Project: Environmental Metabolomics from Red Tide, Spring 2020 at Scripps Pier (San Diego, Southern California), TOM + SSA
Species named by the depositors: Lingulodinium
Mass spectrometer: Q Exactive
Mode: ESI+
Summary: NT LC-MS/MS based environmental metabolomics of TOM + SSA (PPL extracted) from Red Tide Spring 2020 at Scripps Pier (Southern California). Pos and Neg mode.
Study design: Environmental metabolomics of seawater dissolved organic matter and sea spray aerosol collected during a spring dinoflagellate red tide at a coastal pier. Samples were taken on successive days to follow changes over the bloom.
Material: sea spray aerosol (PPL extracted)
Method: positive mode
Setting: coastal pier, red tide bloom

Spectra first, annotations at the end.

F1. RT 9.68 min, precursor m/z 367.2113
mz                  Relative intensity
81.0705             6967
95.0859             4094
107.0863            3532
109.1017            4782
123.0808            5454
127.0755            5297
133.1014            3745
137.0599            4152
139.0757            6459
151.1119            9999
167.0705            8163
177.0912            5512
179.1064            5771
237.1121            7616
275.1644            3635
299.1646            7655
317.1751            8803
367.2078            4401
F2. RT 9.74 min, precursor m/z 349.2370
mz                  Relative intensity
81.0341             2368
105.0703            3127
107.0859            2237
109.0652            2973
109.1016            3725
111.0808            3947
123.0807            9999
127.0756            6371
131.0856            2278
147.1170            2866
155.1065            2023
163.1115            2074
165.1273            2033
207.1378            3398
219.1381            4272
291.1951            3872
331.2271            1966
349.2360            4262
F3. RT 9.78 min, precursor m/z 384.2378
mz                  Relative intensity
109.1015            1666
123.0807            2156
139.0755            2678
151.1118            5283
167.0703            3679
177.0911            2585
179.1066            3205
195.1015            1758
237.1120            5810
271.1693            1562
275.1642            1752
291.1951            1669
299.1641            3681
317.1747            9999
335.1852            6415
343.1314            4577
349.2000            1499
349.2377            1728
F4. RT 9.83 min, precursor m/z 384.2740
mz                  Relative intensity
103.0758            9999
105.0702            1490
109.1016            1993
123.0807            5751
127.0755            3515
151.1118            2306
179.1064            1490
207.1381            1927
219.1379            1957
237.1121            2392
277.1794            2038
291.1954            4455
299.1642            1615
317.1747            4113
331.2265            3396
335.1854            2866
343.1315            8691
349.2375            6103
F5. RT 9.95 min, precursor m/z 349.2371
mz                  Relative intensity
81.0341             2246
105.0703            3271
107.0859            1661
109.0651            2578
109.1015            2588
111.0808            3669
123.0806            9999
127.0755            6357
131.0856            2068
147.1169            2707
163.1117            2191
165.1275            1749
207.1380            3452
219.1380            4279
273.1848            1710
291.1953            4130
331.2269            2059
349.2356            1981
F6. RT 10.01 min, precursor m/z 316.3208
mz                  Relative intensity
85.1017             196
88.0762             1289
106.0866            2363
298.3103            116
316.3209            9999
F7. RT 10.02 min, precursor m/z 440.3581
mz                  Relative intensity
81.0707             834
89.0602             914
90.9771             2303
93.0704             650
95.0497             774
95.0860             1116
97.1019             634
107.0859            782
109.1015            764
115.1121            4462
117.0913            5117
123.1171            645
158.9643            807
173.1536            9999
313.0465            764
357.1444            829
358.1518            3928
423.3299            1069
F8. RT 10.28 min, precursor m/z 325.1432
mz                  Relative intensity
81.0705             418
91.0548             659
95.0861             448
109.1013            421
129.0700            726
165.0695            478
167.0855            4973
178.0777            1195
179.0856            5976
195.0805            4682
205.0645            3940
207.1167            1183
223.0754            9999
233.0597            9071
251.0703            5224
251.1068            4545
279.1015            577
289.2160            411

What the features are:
F1 (367.2113): The ion is C20H31O6+.
F2 (349.2370): The ion is C21H33O4+.
F3 (384.2378): Ion C20H34NO6+, likely [M+NH4]+ of C20H30O6; structure open. Confidence 0.98.
F4 (384.2740): The ion is C21H38NO5+.
F5 (349.2371): Fragment formulas: 219.1380 C14H19O2+, 127.0755 C7H11O2+, 123.0806 C8H11O+. The ion is C21H33O4+. Confidence 1.00.
F6 (316.3208): Peaks explained: 298.3103 C19H40NO+, 85.1017 C6H13+. The ion is C19H42NO2+. Confidence 1.00.
F7 (440.3581): Main product ions: 173.1536 C10H21O2+, 117.0913 C6H13O2+, 115.1121 C7H15O+, 95.0860 C7H11+. Ion C22H50NO7+, likely [M+NH4]+ of C22H46O7; structure open. Class: Organooxygen compounds. Confidence 0.92.
Possible structures for C22H46O7 [M+NH4]+ (probability): CCCCOCC(C)OCC(C)OCC(C)OCC(C)OCC(C)OCC(C)O (0.24); CCCCOC(C)COC(C)COC(C)COC(C)COC(C)COC(C)CO (0.07); not listed (0.69)
F8 (325.1432): Ion C20H21O4+, likely [M+H]+ of C20H20O4; structure open.
Possible structures for C20H20O4 [M+H]+ (probability): diethyl (E)-2,3-diphenylbut-2-enedioate, CCOC(=O)C(=C(C(=O)OCC)c1ccccc1)c1ccccc1 (0.34); not listed (0.66)
